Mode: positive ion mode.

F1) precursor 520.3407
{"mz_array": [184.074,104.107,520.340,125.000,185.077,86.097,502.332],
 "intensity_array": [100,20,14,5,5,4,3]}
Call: LPC 18:2, C26H50NO7P, [M+H]+; lysophosphatidylcholine by its class-specific fragments. Double-bond position and branching are not determined. It comes off at 6.6 min.
Fragment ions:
- 86.097: C5H12N+
- 104.107: C5H14NO+
- 125.000: C2H6O4P+
- 184.074: C5H15NO4P+
- 520.340: C26H51NO7P+ (precursor)

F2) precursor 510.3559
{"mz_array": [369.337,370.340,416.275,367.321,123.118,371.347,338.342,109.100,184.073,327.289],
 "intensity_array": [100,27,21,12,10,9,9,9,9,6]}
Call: Ion formula C25H53NO7P+; adduct and structure open. It comes off at 7.4 min.
Fragment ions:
- 184.073: C5H15NO4P+
- 327.289: C20H39O3+
- 338.342: C22H44NO+
- 367.321: C23H43O3+
- 369.337: C23H45O3+

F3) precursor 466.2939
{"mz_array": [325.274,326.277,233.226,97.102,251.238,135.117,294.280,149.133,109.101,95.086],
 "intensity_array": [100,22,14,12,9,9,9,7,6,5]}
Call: Fragments are those of a lysophosphatidylethanolamine. Mass fits LPE 17:1, C22H44NO7P, as [M+H]+. Double-bond position and branching are not determined. It comes off at 6.5 min.
Fragment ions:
- 95.086: C7H11+
- 97.102: C7H13+
- 109.101: C8H13+
- 135.117: C10H15+
- 149.133: C11H17+
- 233.226: C17H29+
- 251.238: C17H31O+
- 294.280: C19H36NO+
- 325.274: C20H37O3+

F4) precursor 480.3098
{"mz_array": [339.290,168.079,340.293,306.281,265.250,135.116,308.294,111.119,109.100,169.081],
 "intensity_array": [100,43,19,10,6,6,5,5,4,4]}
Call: LPE 18:1, C23H46NO7P, [M+H]+; lysophosphatidylethanolamine by its class-specific fragments. The chain is known only by its carbons and double bonds. It comes off at 6.8 min.
Fragment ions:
- 135.116: C10H15+
- 168.079: C5H15NO3P+
- 306.281: C20H36NO+
- 308.294: C20H38NO+
- 339.290: C21H39O3+

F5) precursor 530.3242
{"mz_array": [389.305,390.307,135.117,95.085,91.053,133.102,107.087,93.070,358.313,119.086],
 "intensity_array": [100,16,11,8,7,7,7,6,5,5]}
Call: Level 3: LPE 22:4 | C27H48NO7P | [M+H]+. Double-bond position and branching are not determined. It comes off at 6.9 min.
Fragment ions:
- 93.070: C7H9+
- 95.085: C7H11+
- 119.086: C9H11+
- 133.102: C10H13+
- 135.117: C10H15+
- 389.305: C25H41O3+

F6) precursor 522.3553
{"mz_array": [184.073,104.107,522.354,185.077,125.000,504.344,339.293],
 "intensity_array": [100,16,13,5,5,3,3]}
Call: LPC 18:1, C26H52NO7P, [M+H]+; lysophosphatidylcholine by its class-specific fragments. It comes off at 7.0 min.
Fragment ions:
- 104.107: C5H14NO+
- 125.000: C2H6O4P+
- 184.073: C5H15NO4P+
- 522.354: C26H53NO7P+ (precursor)

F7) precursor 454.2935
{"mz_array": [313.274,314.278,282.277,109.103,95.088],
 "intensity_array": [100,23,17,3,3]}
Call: Level 3: LPE 16:0 | C21H44NO7P | [M+H]+. It comes off at 6.7 min.
Fragment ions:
- 313.274: C19H37O3+

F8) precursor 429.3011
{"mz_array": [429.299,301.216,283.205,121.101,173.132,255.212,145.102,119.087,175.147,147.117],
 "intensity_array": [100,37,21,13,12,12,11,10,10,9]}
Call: Ion formula C27H41O4+; adduct and structure open. It comes off at 7.7 min.
Chance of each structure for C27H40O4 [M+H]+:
- 12% CC(=O)OC1CC2C3(C)CCCC(C)(C)C3CCC2(C)C2CC=C(C=O)C(C=O)C12C
- 88% something else
Fragment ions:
- 119.087: C9H11+
- 121.101: C9H13+
- 145.102: C11H13+
- 147.117: C11H15+
- 173.132: C13H17+
- 255.212: C19H27+
- 283.205: C20H27O+
- 301.216: C20H29O2+
- 429.299: C27H41O4+ (precursor)

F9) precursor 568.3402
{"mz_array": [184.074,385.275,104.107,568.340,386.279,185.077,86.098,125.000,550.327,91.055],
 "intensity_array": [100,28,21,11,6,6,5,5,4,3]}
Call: lysophosphatidylcholine; LPC 22:6; C30H50NO7P; [M+H]+. It comes off at 6.7 min.
Fragment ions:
- 104.107: C5H14NO+
- 125.000: C2H6O4P+
- 184.074: C5H15NO4P+
- 385.275: C25H37O3+
- 568.340: C30H51NO7P+ (precursor)

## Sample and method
Species: Kyphosus
Acquired on: maXis
Extract: 50% MeOH/H2O
Gut section: stomach
Method: polar C18, ESI positive, DDA, maXis HD
Material: gut digesta
Project: Fishgut Samples from Kona June 2019
Keywords: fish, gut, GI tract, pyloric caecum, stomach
